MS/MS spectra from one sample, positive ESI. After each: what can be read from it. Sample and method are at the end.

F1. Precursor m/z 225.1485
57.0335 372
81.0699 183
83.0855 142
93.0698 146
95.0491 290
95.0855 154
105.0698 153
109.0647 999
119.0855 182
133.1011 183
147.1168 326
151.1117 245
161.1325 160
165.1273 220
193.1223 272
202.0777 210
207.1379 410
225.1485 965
The ion is C13H21O3+. It comes off at 8.2 min.
Peaks:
m/z 225.1485 C13H21O3+ precursor
m/z 207.1379 C13H19O2+ (loss of H2O)
m/z 193.1223 C12H17O2+ (loss of CH4O)
m/z 165.1273 C11H17O+ (loss of C2H4O2)
m/z 161.1325 C12H17+ (loss of CH2O2 + H2O)
m/z 151.1117 C10H15O+ (loss of C3H6O2)
m/z 147.1168 C11H15+ (loss of C2H6O3)
m/z 133.1011 C10H13+ (loss of C3H8O3)
m/z 119.0855 C9H11+
m/z 109.0647 C7H9O+
m/z 105.0698 C8H9+
m/z 95.0855 C7H11+
m/z 95.0491 C6H7O+
m/z 93.0698 C7H9+
m/z 83.0855 C6H11+
m/z 81.0699 C6H9+
m/z 57.0335 C3H5O+

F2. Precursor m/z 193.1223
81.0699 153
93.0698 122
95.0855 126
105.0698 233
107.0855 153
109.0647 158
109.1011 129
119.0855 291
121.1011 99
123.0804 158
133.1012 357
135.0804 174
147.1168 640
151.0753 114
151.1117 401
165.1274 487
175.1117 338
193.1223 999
The ion is C12H17O2+. It comes off at 8.2 min.
Peaks:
m/z 193.1223 C12H17O2+ precursor
m/z 175.1117 C12H15O+ (loss of H2O)
m/z 165.1274 C11H17O+ (loss of CO)
m/z 151.1117 C10H15O+ (loss of C2H2O)
m/z 151.0753 C9H11O2+ (loss of C3H6)
m/z 147.1168 C11H15+ (loss of CH2O2)
m/z 135.0804 C9H11O+ (loss of C3H6O)
m/z 133.1012 C10H13+ (loss of C2H4O2)
m/z 119.0855 C9H11+ (loss of C3H6O2)
m/z 109.1011 C8H13+ (loss of C4H4O2)
m/z 109.0647 C7H9O+ (loss of C5H8O)
m/z 107.0855 C8H11+ (loss of C4H6O2)
m/z 105.0698 C8H9+ (loss of C4H8O2)
m/z 95.0855 C7H11+ (loss of C5H6O2)
m/z 93.0698 C7H9+
m/z 81.0699 C6H9+

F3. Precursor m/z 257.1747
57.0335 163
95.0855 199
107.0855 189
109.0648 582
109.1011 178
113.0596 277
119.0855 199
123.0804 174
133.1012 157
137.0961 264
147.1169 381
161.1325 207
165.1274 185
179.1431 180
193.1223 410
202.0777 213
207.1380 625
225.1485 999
The ion is C14H25O4+. It comes off at 8.2 min.
Peaks:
m/z 225.1485 C13H21O3+ (loss of CH4O)
m/z 207.1380 C13H19O2+ (loss of CH6O2)
m/z 193.1223 C12H17O2+ (loss of C2H8O2)
m/z 179.1431 C12H19O+ (loss of C2H6O3)
m/z 165.1274 C11H17O+ (loss of C3H8O3)
m/z 161.1325 C12H17+ (loss of C2H8O4)
m/z 147.1169 C11H15+
m/z 137.0961 C9H13O+
m/z 133.1012 C10H13+
m/z 119.0855 C9H11+
m/z 113.0596 C6H9O2+
m/z 109.1011 C8H13+
m/z 109.0648 C7H9O+
m/z 107.0855 C8H11+
m/z 95.0855 C7H11+
m/z 57.0335 C3H5O+

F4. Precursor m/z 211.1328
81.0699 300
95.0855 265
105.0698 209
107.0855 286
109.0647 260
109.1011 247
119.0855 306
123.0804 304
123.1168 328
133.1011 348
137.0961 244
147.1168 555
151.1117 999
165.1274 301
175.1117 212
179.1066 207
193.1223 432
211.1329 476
Ion C12H19O3+, likely [M+H]+ of C12H18O3; structure open. It comes off at 8.2 min.
Peaks:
m/z 211.1329 C12H19O3+ precursor
m/z 193.1223 C12H17O2+ (loss of H2O)
m/z 179.1066 C11H15O2+ (loss of CH4O)
m/z 175.1117 C12H15O+ (loss of 2 H2O)
m/z 165.1274 C11H17O+ (loss of CH2O2)
m/z 151.1117 C10H15O+ (loss of C2H4O2)
m/z 147.1168 C11H15+ (loss of CH2O2 + H2O)
m/z 137.0961 C9H13O+ (loss of C3H6O2)
m/z 133.1011 C10H13+ (loss of C2H6O3)
m/z 123.1168 C9H15+ (loss of C3H4O3)
m/z 119.0855 C9H11+ (loss of C3H8O3)
m/z 109.1011 C8H13+
m/z 109.0647 C7H9O+
m/z 107.0855 C8H11+
m/z 105.0698 C8H9+
m/z 95.0855 C7H11+
m/z 81.0699 C6H9+

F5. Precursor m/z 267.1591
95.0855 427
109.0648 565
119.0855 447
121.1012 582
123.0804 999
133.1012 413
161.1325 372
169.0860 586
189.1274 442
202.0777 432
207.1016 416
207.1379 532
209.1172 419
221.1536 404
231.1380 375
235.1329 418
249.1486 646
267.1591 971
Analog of parthenolide (C=C1C(=O)OC2C1CCC(C)=CCCC1(C)OC21); mass difference +18.0106, +H2O. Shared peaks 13, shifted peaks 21. Ion formula C15H23O4+. The scaffold is a hypothesis. It comes off at 8.2 min.
Peaks:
m/z 267.1591 C15H23O4+ precursor
m/z 249.1486 C15H21O3+ (loss of H2O)
m/z 231.1380 C15H19O2+ (loss of 2 H2O)
m/z 221.1536 C14H21O2+ (loss of CH2O2)
m/z 209.1172 C12H17O3+ (loss of C3H6O)
m/z 207.1379 C13H19O2+ (loss of C2H4O2)
m/z 207.1016 C12H15O3+ (loss of C3H8O)
m/z 189.1274 C13H17O+ (loss of C2H6O3)
m/z 169.0860 C9H13O3+ (loss of C6H10O)
m/z 161.1325 C12H17+
m/z 133.1012 C10H13+
m/z 119.0855 C9H11+
m/z 109.0648 C7H9O+
m/z 95.0855 C7H11+

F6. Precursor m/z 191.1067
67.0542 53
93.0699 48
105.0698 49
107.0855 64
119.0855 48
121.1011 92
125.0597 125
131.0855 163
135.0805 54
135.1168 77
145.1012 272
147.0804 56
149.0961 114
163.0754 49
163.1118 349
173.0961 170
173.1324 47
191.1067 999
The ion is C12H15O2+. It comes off at 8.2 min.
Peaks:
m/z 191.1067 C12H15O2+ precursor
m/z 173.0961 C12H13O+ (loss of H2O)
m/z 163.1118 C11H15O+ (loss of CO)
m/z 163.0754 C10H11O2+ (loss of C2H4)
m/z 149.0961 C10H13O+ (loss of C2H2O)
m/z 147.0804 C10H11O+ (loss of C2H4O)
m/z 145.1012 C11H13+ (loss of CH2O2)
m/z 135.1168 C10H15+ (loss of C2O2)
m/z 135.0805 C9H11O+ (loss of C3H4O)
m/z 131.0855 C10H11+ (loss of C2H4O2)
m/z 125.0597 C7H9O2+ (loss of C5H6)
m/z 119.0855 C9H11+ (loss of C3H4O2)
m/z 107.0855 C8H11+ (loss of C4H4O2)
m/z 105.0698 C8H9+ (loss of C4H6O2)
m/z 93.0699 C7H9+ (loss of C5H6O2)
m/z 67.0542 C5H7+

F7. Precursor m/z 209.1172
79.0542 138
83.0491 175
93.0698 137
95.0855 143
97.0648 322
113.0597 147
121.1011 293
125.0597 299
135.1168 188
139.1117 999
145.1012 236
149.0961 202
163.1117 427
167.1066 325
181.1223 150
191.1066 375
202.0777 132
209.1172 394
The ion is C12H17O3+. It comes off at 8.2 min.
Peaks:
m/z 209.1172 C12H17O3+ precursor
m/z 191.1066 C12H15O2+ (loss of H2O)
m/z 181.1223 C11H17O2+ (loss of CO)
m/z 167.1066 C10H15O2+ (loss of C2H2O)
m/z 163.1117 C11H15O+ (loss of CH2O2)
m/z 149.0961 C10H13O+ (loss of C2H4O2)
m/z 145.1012 C11H13+ (loss of CH2O2 + H2O)
m/z 139.1117 C9H15O+ (loss of C3H2O2)
m/z 135.1168 C10H15+ (loss of C2H2O3)
m/z 125.0597 C7H9O2+ (loss of C5H8O)
m/z 113.0597 C6H9O2+ (loss of C6H8O)
m/z 97.0648 C6H9O+
m/z 95.0855 C7H11+
m/z 93.0698 C7H9+
m/z 83.0491 C5H7O+
m/z 79.0542 C6H7+

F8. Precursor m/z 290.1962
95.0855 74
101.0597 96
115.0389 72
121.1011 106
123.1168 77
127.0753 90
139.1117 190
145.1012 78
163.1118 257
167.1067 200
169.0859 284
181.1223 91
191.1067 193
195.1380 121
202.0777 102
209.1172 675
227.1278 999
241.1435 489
Ion C14H28NO5+, likely [M+NH4]+ of C14H24O5; structure open. It comes off at 8.2 min.
Peaks:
m/z 241.1435 C13H21O4+ (loss of CH7NO)
m/z 227.1278 C12H19O4+ (loss of C2H9NO)
m/z 209.1172 C12H17O3+ (loss of C2H11NO2)
m/z 195.1380 C12H19O2+ (loss of C2H9NO3)
m/z 191.1067 C12H15O2+ (loss of C2H13NO3)
m/z 181.1223 C11H17O2+
m/z 163.1118 C11H15O+
m/z 145.1012 C11H13+
m/z 139.1117 C9H15O+
m/z 127.0753 C7H11O2+
m/z 123.1168 C9H15+
m/z 115.0389 C5H7O3+
m/z 101.0597 C5H9O2+
m/z 95.0855 C7H11+

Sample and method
Source given for the study: environmental samples
Extract: PPL solid-phase extraction
Material: algae extract 5% in marine DOM
Method: laboratory 19
Project: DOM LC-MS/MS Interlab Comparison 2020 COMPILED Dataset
